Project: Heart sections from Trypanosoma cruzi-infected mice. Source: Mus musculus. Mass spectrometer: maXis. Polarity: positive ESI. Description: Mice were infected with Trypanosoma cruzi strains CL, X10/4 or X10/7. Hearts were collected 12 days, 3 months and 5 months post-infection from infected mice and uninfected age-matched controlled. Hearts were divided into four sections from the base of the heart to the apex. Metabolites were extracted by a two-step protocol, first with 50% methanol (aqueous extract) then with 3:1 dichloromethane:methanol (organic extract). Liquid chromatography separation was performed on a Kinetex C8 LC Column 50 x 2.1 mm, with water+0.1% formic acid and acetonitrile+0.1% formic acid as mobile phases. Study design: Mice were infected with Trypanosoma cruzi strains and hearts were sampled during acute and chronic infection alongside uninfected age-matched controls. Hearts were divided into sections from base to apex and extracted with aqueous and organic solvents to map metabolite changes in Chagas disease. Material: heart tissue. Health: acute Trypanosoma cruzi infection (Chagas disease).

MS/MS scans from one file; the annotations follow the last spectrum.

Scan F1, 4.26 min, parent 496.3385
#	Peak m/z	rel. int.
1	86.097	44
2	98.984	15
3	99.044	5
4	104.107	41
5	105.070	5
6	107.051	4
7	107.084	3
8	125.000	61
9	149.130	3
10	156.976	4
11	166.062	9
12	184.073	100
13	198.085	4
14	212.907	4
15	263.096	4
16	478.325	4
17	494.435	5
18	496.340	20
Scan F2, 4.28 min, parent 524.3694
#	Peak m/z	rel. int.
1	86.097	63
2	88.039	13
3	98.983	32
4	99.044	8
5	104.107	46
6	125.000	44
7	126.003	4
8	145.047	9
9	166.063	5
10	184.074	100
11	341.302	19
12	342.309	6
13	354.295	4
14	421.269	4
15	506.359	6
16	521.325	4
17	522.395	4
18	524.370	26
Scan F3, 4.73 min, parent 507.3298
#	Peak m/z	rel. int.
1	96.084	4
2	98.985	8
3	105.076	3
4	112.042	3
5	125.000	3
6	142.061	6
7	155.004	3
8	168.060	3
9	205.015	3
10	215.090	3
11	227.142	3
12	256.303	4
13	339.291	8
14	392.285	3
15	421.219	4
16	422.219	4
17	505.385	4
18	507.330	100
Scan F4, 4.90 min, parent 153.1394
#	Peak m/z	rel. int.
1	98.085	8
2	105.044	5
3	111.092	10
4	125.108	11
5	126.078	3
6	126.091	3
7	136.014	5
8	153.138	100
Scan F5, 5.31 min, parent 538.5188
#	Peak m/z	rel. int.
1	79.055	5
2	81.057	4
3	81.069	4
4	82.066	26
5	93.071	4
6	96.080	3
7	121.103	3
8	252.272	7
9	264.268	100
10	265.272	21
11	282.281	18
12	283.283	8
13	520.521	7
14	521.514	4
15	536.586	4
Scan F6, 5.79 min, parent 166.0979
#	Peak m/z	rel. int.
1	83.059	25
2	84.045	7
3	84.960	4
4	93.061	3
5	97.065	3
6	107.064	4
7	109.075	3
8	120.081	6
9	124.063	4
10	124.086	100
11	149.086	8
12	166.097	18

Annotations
F1 (496.3385): Fragments are those of a lysophosphatidylcholine. Mass fits LPC 16:0, C24H50NO7P, as [M+H]+. The spectrum gives chain length, not branching or attachment site.
Peaks:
496.340 = C24H51NO7P+ (precursor)
184.073 = C5H15NO4P+
166.062 = C5H13NO3P+
125.000 = C2H6O4P+
105.070 = C8H9+
104.107 = C5H14NO+
99.044 = C5H7O2+
98.984 = H4O4P+
86.097 = C5H12N+
F2 (524.3694): LPC 18:0, C26H54NO7P, [M+H]+; lysophosphatidylcholine by its class-specific fragments.
Peaks:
524.370 = C26H55NO7P+ (precursor)
506.359 = C26H53NO6P+ (loss of H2O)
341.302 = C21H41O3+ (loss of C5H14NO4P)
125.000 = C2H6O4P+
104.107 = C5H14NO+
99.044 = C5H7O2+
98.983 = H4O4P+
88.039 = C3H6NO2+
86.097 = C5H12N+
F3 (507.3298): Not annotated.
F4 (153.1394): Ion formula C9H17N2+; adduct and structure open.
Peaks:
153.138 = C9H17N2+ (precursor)
125.108 = C7H13N2+ (loss of C2H4)
111.092 = C6H11N2+ (loss of C3H6)
F5 (538.5188): Lipid: Cer 18:1;O2/16:0 (C34H67NO3, [M+H]+).
Peaks:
282.281 = C18H36NO+
264.268 = C18H34N+
82.066 = C5H8N+
81.069 = C6H9+
79.055 = C6H7+
F6 (166.0979): C8H12N3O+; most likely C8H11N3O as [M+H]+. No structure assigned.
Ranked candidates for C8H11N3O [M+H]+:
N-(4,6-dimethylpyrimidin-2-yl)acetamide, CC(=O)Nc1nc(C)cc(C)n1 (0.05)
N-(2,5-dimethylpyrimidin-4-yl)acetamide, CC(=O)Nc1nc(C)ncc1C (in silico) (0.05)
something else (0.90)
Peaks:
166.097 = C8H12N3O+ (precursor)
124.086 = C6H10N3+ (loss of C2H2O)
84.045 = C4H6NO+ (loss of C4H6N2)
83.059 = C4H7N2+ (loss of C4H5NO)
